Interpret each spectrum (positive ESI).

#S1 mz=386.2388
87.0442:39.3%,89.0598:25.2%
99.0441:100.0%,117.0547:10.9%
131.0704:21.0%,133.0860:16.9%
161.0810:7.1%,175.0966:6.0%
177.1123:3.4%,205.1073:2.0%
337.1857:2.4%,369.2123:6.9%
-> Ion C16H36NO9+, likely [M+NH4]+ of C16H32O9; structure open. Confidence 1.00. Observed at 266 s.
Possible structures for C16H32O9 [M+NH4]+ (probability): COC(=O)CCOCCOCCOCCOCCOCCOCCO (0.27); none of these (0.73)
Annotated peaks: m/z 369.2123 C16H33O9+ loss of NH3; m/z 175.0966 C8H15O4+; m/z 161.0810 C7H13O4+; m/z 131.0704 C6H11O3+; m/z 117.0547 C5H9O3+; m/z 99.0441 C5H7O2+; m/z 89.0598 C4H9O2+; m/z 87.0442 C4H7O2+

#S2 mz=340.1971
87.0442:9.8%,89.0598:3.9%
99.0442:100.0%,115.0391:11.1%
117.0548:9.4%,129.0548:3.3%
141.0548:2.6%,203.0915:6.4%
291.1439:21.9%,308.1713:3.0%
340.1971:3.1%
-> Best ion formula, uncertain: C14H30NO8+. Confidence 0.76. Observed at 269 s.
Annotated peaks: m/z 340.1971 C14H30NO8+ precursor; m/z 291.1439 C13H23O7+ loss of CH7NO; m/z 117.0548 C5H9O3+; m/z 115.0391 C5H7O3+; m/z 99.0442 C5H7O2+; m/z 87.0442 C4H7O2+

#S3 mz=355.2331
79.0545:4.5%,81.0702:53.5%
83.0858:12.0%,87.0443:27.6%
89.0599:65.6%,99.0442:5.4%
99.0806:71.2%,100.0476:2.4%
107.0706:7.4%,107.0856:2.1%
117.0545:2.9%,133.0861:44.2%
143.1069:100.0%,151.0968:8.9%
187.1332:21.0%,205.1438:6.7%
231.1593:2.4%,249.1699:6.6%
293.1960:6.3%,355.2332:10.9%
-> Ion C16H35O8+, likely [M+H]+ of C16H34O8; structure open. Likely class: Organooxygen compounds. Confidence 0.99. Observed at 270 s.
Possible structures for C16H34O8 [M+H]+ (probability): CCC(CO)(COCCOCCO)COCCOCCOCCO (in silico) (0.15); none of these (0.85)
Annotated peaks: m/z 355.2332 C16H35O8+ precursor; m/z 293.1960 C14H29O6+ loss of C2H6O2; m/z 249.1699 C12H25O5+; m/z 205.1438 C10H21O4+; m/z 187.1332 C10H19O3+; m/z 151.0968 C6H15O4+; m/z 143.1069 C8H15O2+; m/z 107.0706 C4H11O3+; m/z 99.0806 C6H11O+; m/z 99.0442 C5H7O2+; m/z 89.0599 C4H9O2+; m/z 87.0443 C4H7O2+; m/z 83.0858 C6H11+; m/z 81.0702 C6H9+; m/z 79.0545 C6H7+

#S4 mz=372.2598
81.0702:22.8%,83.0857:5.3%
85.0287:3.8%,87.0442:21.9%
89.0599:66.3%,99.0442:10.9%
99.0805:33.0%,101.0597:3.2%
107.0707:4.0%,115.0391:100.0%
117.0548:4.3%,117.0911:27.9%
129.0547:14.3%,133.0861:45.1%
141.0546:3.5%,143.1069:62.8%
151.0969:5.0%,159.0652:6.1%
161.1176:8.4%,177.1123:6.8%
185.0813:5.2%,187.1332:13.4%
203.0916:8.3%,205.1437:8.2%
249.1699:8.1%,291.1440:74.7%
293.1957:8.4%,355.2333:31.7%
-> Ion C16H38NO8+, likely [M+NH4]+ of C16H34O8; structure open. Confidence 0.93. Observed at 270 s.
Annotated peaks: m/z 355.2333 C16H35O8+ loss of NH3; m/z 293.1957 C14H29O6+ loss of C2H9NO2; m/z 203.0916 C9H15O5+; m/z 187.1332 C10H19O3+; m/z 185.0813 C9H13O4+; m/z 161.1176 C8H17O3+; m/z 159.0652 C7H11O4+; m/z 151.0969 C6H15O4+; m/z 143.1069 C8H15O2+; m/z 129.0547 C6H9O3+; m/z 117.0911 C6H13O2+; m/z 117.0548 C5H9O3+; m/z 115.0391 C5H7O3+; m/z 107.0707 C4H11O3+; m/z 99.0805 C6H11O+; m/z 99.0442 C5H7O2+; m/z 89.0599 C4H9O2+; m/z 87.0442 C4H7O2+; m/z 83.0857 C6H11+; m/z 81.0702 C6H9+

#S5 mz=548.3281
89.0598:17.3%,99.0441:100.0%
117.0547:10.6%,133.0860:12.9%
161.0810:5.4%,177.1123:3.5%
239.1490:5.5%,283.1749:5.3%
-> Ion C23H50NO13+, likely [M+NH4]+ of C23H46O13; structure open. Confidence 0.96. Observed at 274 s.
Possible structures for C23H46O13 [M+NH4]+ (probability): O=C(O)CCOCCOCCOCCOCCOCCOCCOCCOCCOCCOCCO (0.13); O=C(CCOCCOCCOCCOCCOCCOCCOCCOCCOCCO)OCCO (in silico) (0.08); none of these (0.79)
Annotated peaks: m/z 283.1749 C12H27O7+; m/z 239.1490 C10H23O6+; m/z 161.0810 C7H13O4+; m/z 117.0547 C5H9O3+; m/z 99.0441 C5H7O2+; m/z 89.0598 C4H9O2+

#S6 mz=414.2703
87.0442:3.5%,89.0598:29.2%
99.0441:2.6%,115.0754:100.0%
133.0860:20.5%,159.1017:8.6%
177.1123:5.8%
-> Ion C18H40NO9+, likely [M+NH4]+ of C18H36O9; structure open. Likely class: Organooxygen compounds. Confidence 0.91. Observed at 274 s.
Possible structures for C18H36O9 [M+NH4]+ (probability): C=COCCOCCOCCOCCOCCOCCOCCOCCO (0.46); CCCC(=O)OCCOCCOCCOCCOCCOCCOCCO (0.05); 1,4,7,10,13,16,19,22,25-nonaoxacycloheptacosane, C1COCCOCCOCCOCCOCCOCCOCCOCCO1 (0.03); none of these (0.46)
Annotated peaks: m/z 159.1017 C8H15O3+; m/z 115.0754 C6H11O2+; m/z 89.0598 C4H9O2+

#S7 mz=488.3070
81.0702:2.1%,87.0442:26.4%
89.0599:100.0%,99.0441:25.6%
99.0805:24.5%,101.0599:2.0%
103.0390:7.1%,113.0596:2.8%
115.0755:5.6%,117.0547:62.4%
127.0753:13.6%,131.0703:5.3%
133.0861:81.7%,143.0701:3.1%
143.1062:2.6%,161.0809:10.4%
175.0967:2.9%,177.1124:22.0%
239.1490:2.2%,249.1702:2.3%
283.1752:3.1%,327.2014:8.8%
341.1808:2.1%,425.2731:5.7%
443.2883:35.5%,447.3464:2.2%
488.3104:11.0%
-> Ion C21H46NO11+, likely [M+NH4]+ of C21H42O11; structure open. Confidence 0.96. Observed at 275 s.
Possible structures for C21H42O11 [M+NH4]+ (probability): OCCOCCOCCOCCOCCOCCOCCOCCOCCOCC1CO1 (0.07); CCOC(=O)CCOCCOCCOCCOCCOCCOCCOCCOCCO (0.07); none of these (0.86)
Annotated peaks: m/z 488.3104 C21H46NO11+ precursor; m/z 327.2014 C14H31O8+; m/z 161.0809 C7H13O4+; m/z 131.0703 C6H11O3+; m/z 127.0753 C7H11O2+; m/z 117.0547 C5H9O3+; m/z 115.0755 C6H11O2+; m/z 103.0390 C4H7O3+; m/z 99.0805 C6H11O+; m/z 99.0441 C5H7O2+; m/z 89.0599 C4H9O2+; m/z 87.0442 C4H7O2+

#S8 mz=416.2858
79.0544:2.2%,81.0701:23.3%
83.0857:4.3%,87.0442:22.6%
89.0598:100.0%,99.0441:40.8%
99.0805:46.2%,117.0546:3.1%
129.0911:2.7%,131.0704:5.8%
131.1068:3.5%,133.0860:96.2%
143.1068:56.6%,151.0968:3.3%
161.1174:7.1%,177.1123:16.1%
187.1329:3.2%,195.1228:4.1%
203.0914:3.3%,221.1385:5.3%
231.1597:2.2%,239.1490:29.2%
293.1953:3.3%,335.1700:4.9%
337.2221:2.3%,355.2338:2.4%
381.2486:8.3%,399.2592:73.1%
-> Ion C18H42NO9+, likely [M+NH4]+ of C18H38O9; structure open. Likely class: Organooxygen compounds. Confidence 0.97. Observed at 278 s.
Annotated peaks: m/z 399.2592 C18H39O9+ loss of NH3; m/z 381.2486 C18H37O8+ loss of H2O + NH3; m/z 239.1490 C10H23O6+; m/z 221.1385 C10H21O5+; m/z 195.1228 C8H19O5+; m/z 161.1174 C8H17O3+; m/z 143.1068 C8H15O2+; m/z 131.0704 C6H11O3+; m/z 99.0805 C6H11O+; m/z 99.0441 C5H7O2+; m/z 89.0598 C4H9O2+; m/z 87.0442 C4H7O2+; m/z 83.0857 C6H11+; m/z 81.0701 C6H9+

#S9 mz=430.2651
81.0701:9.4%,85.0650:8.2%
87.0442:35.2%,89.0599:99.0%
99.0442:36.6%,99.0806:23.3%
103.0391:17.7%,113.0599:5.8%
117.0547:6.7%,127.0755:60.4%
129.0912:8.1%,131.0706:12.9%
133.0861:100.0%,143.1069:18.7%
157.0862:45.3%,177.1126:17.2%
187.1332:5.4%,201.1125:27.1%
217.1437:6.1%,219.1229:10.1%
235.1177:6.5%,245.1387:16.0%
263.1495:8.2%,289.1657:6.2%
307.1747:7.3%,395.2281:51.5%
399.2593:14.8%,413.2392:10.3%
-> Ion C18H40NO10+, likely [M+NH4]+ of C18H36O10; structure open. Confidence 0.95. Observed at 279 s.
Annotated peaks: m/z 413.2392 C18H37O10+ loss of NH3; m/z 395.2281 C18H35O9+ loss of H2O + NH3; m/z 235.1177 C10H19O6+; m/z 219.1229 C10H19O5+; m/z 217.1437 C11H21O4+; m/z 201.1125 C10H17O4+; m/z 187.1332 C10H19O3+; m/z 157.0862 C8H13O3+; m/z 143.1069 C8H15O2+; m/z 131.0706 C6H11O3+; m/z 129.0912 C7H13O2+; m/z 127.0755 C7H11O2+; m/z 117.0547 C5H9O3+; m/z 113.0599 C6H9O2+; m/z 103.0391 C4H7O3+; m/z 99.0806 C6H11O+; m/z 99.0442 C5H7O2+; m/z 89.0599 C4H9O2+; m/z 87.0442 C4H7O2+; m/z 85.0650 C5H9O+; m/z 81.0701 C6H9+

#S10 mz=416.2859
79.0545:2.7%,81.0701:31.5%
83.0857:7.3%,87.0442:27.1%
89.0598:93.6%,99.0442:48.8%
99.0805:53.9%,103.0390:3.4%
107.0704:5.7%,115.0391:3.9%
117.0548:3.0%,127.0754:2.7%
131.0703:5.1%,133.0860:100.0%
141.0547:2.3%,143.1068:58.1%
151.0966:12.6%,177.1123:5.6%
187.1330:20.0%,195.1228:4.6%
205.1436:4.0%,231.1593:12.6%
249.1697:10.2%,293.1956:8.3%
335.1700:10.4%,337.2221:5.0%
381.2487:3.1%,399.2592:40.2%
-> Ion C18H42NO9+, likely [M+NH4]+ of C18H38O9; structure open. Likely class: Organooxygen compounds. Confidence 0.98. Observed at 283 s.
Annotated peaks: m/z 399.2592 C18H39O9+ loss of NH3; m/z 337.2221 C16H33O7+ loss of C2H9NO2; m/z 195.1228 C8H19O5+; m/z 187.1330 C10H19O3+; m/z 151.0966 C6H15O4+; m/z 143.1068 C8H15O2+; m/z 131.0703 C6H11O3+; m/z 107.0704 C4H11O3+; m/z 99.0805 C6H11O+; m/z 99.0442 C5H7O2+; m/z 89.0598 C4H9O2+; m/z 87.0442 C4H7O2+; m/z 83.0857 C6H11+; m/z 81.0701 C6H9+

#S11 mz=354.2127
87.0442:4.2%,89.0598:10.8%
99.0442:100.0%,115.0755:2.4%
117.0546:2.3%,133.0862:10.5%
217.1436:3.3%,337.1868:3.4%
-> Ion C15H32NO8+, likely [M+NH4]+ of C15H28O8; structure open. Confidence 0.96. Observed at 284 s.
Possible structures for C15H28O8 [M+NH4]+ (probability): C=CC(=O)OCCOCCOCCOCCOCCOCCO (0.16); O=C1CCOCCOCCOCCOCCOCCOCCO1 (in silico) (0.08); none of these (0.76)
Annotated peaks: m/z 99.0442 C5H7O2+; m/z 89.0598 C4H9O2+; m/z 87.0442 C4H7O2+

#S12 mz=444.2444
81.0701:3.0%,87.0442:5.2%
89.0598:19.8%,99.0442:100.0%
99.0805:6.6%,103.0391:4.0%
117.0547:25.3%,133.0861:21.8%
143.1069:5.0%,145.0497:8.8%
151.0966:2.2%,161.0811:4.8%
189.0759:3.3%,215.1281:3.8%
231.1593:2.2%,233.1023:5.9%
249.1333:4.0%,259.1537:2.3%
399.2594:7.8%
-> Ion C18H38NO11+, likely [M+NH4]+ of C18H34O11; structure open. Confidence 0.94. Observed at 284 s.
Possible structures for C18H34O11 [M+NH4]+ (probability): O=C(O)CCOCCOCCOCCOCCOCCOCCOCCC(=O)O (0.12); none of these (0.88)
Annotated peaks: m/z 249.1333 C11H21O6+; m/z 233.1023 C10H17O6+; m/z 161.0811 C7H13O4+; m/z 145.0497 C6H9O4+; m/z 143.1069 C8H15O2+; m/z 117.0547 C5H9O3+; m/z 99.0805 C6H11O+; m/z 99.0442 C5H7O2+; m/z 89.0598 C4H9O2+; m/z 87.0442 C4H7O2+

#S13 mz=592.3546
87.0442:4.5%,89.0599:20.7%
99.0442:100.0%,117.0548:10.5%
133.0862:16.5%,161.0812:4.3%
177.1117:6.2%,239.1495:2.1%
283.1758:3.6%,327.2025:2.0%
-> Ion C25H54NO14+, likely [M+NH4]+ of C25H50O14; structure open. Likely class: Carboxylic acids and derivatives. Confidence 0.98. Observed at 285 s.
Possible structures for C25H50O14 [M+NH4]+ (probability): O=C(O)CCOCCOCCOCCOCCOCCOCCOCCOCCOCCOCCOCCO (0.09); COC(=O)COCCOCCOCCOCCOCCOCCOCCOCCOCCOCCOCCO (0.04); O=C(CCOCCOCCOCCOCCOCCOCCO)OCCOCCOCCOCCOCCO (in silico) (0.03); none of these (0.84)
Annotated peaks: m/z 161.0812 C7H13O4+; m/z 117.0548 C5H9O3+; m/z 99.0442 C5H7O2+; m/z 89.0599 C4H9O2+; m/z 87.0442 C4H7O2+

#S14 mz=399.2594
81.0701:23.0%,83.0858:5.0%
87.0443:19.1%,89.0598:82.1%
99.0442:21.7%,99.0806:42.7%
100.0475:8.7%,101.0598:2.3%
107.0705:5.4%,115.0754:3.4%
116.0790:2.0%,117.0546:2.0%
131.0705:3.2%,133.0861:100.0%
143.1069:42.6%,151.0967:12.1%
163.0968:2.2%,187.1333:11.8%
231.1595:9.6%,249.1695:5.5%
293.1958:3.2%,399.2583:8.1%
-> Ion formula C18H39O9+; adduct and structure open. Likely class: Organooxygen compounds. Confidence 1.00. Observed at 285 s.
Annotated peaks: m/z 399.2583 C18H39O9+ precursor; m/z 249.1695 C12H25O5+; m/z 187.1333 C10H19O3+; m/z 151.0967 C6H15O4+; m/z 143.1069 C8H15O2+; m/z 107.0705 C4H11O3+; m/z 99.0806 C6H11O+; m/z 99.0442 C5H7O2+; m/z 89.0598 C4H9O2+; m/z 87.0443 C4H7O2+; m/z 83.0858 C6H11+; m/z 81.0701 C6H9+

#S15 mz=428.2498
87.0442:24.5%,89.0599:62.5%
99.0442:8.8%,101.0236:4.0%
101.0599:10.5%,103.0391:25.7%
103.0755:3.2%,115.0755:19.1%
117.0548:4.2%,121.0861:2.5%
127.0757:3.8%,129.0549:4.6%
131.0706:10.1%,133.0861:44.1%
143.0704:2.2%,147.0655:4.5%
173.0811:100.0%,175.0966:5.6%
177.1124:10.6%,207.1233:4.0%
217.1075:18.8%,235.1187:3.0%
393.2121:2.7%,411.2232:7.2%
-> Ion C18H38NO10+, likely [M+NH4]+ of C18H34O10; structure open. Confidence 0.99. Observed at 288 s.
Annotated peaks: m/z 411.2232 C18H35O10+ loss of NH3; m/z 217.1075 C10H17O5+; m/z 175.0966 C8H15O4+; m/z 173.0811 C8H13O4+; m/z 147.0655 C6H11O4+; m/z 131.0706 C6H11O3+; m/z 129.0549 C6H9O3+; m/z 117.0548 C5H9O3+; m/z 115.0755 C6H11O2+; m/z 103.0391 C4H7O3+; m/z 101.0599 C5H9O2+; m/z 101.0236 C4H5O3+; m/z 99.0442 C5H7O2+; m/z 89.0599 C4H9O2+; m/z 87.0442 C4H7O2+

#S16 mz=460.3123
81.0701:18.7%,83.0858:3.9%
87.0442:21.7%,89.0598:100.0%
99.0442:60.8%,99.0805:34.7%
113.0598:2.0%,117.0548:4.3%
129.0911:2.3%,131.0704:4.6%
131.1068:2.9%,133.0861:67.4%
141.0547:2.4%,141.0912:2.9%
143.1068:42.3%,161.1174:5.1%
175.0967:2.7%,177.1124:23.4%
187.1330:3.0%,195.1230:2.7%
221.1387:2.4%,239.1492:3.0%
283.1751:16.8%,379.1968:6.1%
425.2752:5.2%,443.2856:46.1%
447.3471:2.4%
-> Ion C20H46NO10+, likely [M+NH4]+ of C20H42O10; structure open. Likely class: Organooxygen compounds. Confidence 0.97. Observed at 289 s.
Annotated peaks: m/z 443.2856 C20H43O10+ loss of NH3; m/z 425.2752 C20H41O9+ loss of H2O + NH3; m/z 283.1751 C12H27O7+; m/z 161.1174 C8H17O3+; m/z 143.1068 C8H15O2+; m/z 131.0704 C6H11O3+; m/z 117.0548 C5H9O3+; m/z 99.0805 C6H11O+; m/z 99.0442 C5H7O2+; m/z 89.0598 C4H9O2+; m/z 87.0442 C4H7O2+; m/z 81.0701 C6H9+

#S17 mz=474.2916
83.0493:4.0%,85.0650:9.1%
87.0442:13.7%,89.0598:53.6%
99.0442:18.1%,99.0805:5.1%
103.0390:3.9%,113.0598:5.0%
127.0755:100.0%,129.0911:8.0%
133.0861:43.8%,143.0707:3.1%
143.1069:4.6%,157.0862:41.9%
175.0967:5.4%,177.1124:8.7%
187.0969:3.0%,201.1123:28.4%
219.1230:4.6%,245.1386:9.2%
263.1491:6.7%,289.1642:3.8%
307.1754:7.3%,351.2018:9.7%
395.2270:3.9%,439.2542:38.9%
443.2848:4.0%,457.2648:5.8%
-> Ion C20H44NO11+, likely [M+NH4]+ of C20H40O11; structure open. Confidence 0.96. Observed at 289 s.
Annotated peaks: m/z 457.2648 C20H41O11+ loss of NH3; m/z 439.2542 C20H39O10+ loss of H2O + NH3; m/z 245.1386 C12H21O5+; m/z 219.1230 C10H19O5+; m/z 201.1123 C10H17O4+; m/z 175.0967 C8H15O4+; m/z 157.0862 C8H13O3+; m/z 143.1069 C8H15O2+; m/z 129.0911 C7H13O2+; m/z 127.0755 C7H11O2+; m/z 113.0598 C6H9O2+; m/z 99.0805 C6H11O+; m/z 99.0442 C5H7O2+; m/z 89.0598 C4H9O2+; m/z 87.0442 C4H7O2+; m/z 85.0650 C5H9O+

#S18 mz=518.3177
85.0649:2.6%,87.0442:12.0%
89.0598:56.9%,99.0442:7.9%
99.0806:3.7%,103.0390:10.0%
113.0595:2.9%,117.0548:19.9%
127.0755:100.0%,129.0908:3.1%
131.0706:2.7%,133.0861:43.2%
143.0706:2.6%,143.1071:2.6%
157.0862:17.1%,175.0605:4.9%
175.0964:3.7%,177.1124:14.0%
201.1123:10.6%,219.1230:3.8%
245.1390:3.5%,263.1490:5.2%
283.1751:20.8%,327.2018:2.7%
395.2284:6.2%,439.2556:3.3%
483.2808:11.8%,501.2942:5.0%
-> Ion C22H48NO12+, likely [M+NH4]+ of C22H44O12; structure open. Confidence 0.94. Observed at 290 s.
Annotated peaks: m/z 483.2808 C22H43O11+ loss of H2O + NH3; m/z 283.1751 C12H27O7+; m/z 263.1490 C12H23O6+; m/z 201.1123 C10H17O4+; m/z 175.0605 C7H11O5+; m/z 157.0862 C8H13O3+; m/z 127.0755 C7H11O2+; m/z 117.0548 C5H9O3+; m/z 103.0390 C4H7O3+; m/z 99.0442 C5H7O2+; m/z 89.0598 C4H9O2+; m/z 87.0442 C4H7O2+

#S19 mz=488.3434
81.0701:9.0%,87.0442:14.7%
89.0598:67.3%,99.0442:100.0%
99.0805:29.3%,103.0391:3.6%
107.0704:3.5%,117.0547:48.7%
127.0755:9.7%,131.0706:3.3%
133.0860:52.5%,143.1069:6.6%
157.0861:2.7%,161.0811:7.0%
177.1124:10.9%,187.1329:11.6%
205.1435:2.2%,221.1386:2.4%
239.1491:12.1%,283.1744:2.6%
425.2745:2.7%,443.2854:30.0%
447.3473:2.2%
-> Ion C22H50NO10+, likely [M+NH4]+ of C22H46O10; structure open. Likely class: Organooxygen compounds. Confidence 0.97. Observed at 290 s.
Annotated peaks: m/z 443.2854 C20H43O10+ loss of C2H7N; m/z 239.1491 C10H23O6+; m/z 187.1329 C10H19O3+; m/z 161.0811 C7H13O4+; m/z 143.1069 C8H15O2+; m/z 127.0755 C7H11O2+; m/z 117.0547 C5H9O3+; m/z 99.0805 C6H11O+; m/z 99.0442 C5H7O2+; m/z 89.0598 C4H9O2+; m/z 87.0442 C4H7O2+; m/z 81.0701 C6H9+

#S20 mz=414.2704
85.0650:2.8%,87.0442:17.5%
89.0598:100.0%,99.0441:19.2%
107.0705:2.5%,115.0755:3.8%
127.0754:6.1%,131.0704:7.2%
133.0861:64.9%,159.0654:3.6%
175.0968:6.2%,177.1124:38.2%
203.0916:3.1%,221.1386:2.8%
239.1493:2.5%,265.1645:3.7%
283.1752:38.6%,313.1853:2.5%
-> Ion C18H40NO9+, likely [M+NH4]+ of C18H36O9; structure open. Confidence 0.97. Observed at 291 s.
Annotated peaks: m/z 283.1752 C12H27O7+; m/z 175.0968 C8H15O4+; m/z 131.0704 C6H11O3+; m/z 127.0754 C7H11O2+; m/z 99.0441 C5H7O2+; m/z 89.0598 C4H9O2+; m/z 87.0442 C4H7O2+

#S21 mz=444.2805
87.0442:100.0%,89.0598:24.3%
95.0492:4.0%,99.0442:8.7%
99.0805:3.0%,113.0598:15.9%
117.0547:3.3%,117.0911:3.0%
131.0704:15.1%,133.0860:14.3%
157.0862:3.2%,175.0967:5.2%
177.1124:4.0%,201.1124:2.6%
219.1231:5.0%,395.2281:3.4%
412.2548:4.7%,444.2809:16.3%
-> Ion C19H42NO10+, likely [M+NH4]+ of C19H38O10; structure open. Likely class: Organooxygen compounds. Confidence 0.91. Observed at 291 s.
Annotated peaks: m/z 444.2809 C19H42NO10+ precursor; m/z 412.2548 C18H38NO9+ loss of CH4O; m/z 219.1231 C10H19O5+; m/z 175.0967 C8H15O4+; m/z 131.0704 C6H11O3+; m/z 113.0598 C6H9O2+; m/z 99.0442 C5H7O2+; m/z 95.0492 C6H7O+; m/z 89.0598 C4H9O2+; m/z 87.0442 C4H7O2+

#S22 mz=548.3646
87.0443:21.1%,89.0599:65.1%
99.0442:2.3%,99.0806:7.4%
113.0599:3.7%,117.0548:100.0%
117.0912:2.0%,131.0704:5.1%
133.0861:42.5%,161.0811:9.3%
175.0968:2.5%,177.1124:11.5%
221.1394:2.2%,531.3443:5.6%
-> Ion C24H54NO12+, likely [M+NH4]+ of C24H50O12; structure open. Likely class: Organooxygen compounds. Confidence 0.96. Observed at 295 s.
Annotated peaks: m/z 161.0811 C7H13O4+; m/z 131.0704 C6H11O3+; m/z 117.0548 C5H9O3+; m/z 99.0806 C6H11O+; m/z 89.0599 C4H9O2+; m/z 87.0443 C4H7O2+

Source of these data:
Source given for the study: environmental samples
Instrument: Q Exactive
Study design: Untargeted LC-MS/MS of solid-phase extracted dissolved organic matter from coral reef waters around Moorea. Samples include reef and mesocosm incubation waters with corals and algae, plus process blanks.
Extract: solid-phase extraction (PPL)
Setting: coral reef, Moorea
Material: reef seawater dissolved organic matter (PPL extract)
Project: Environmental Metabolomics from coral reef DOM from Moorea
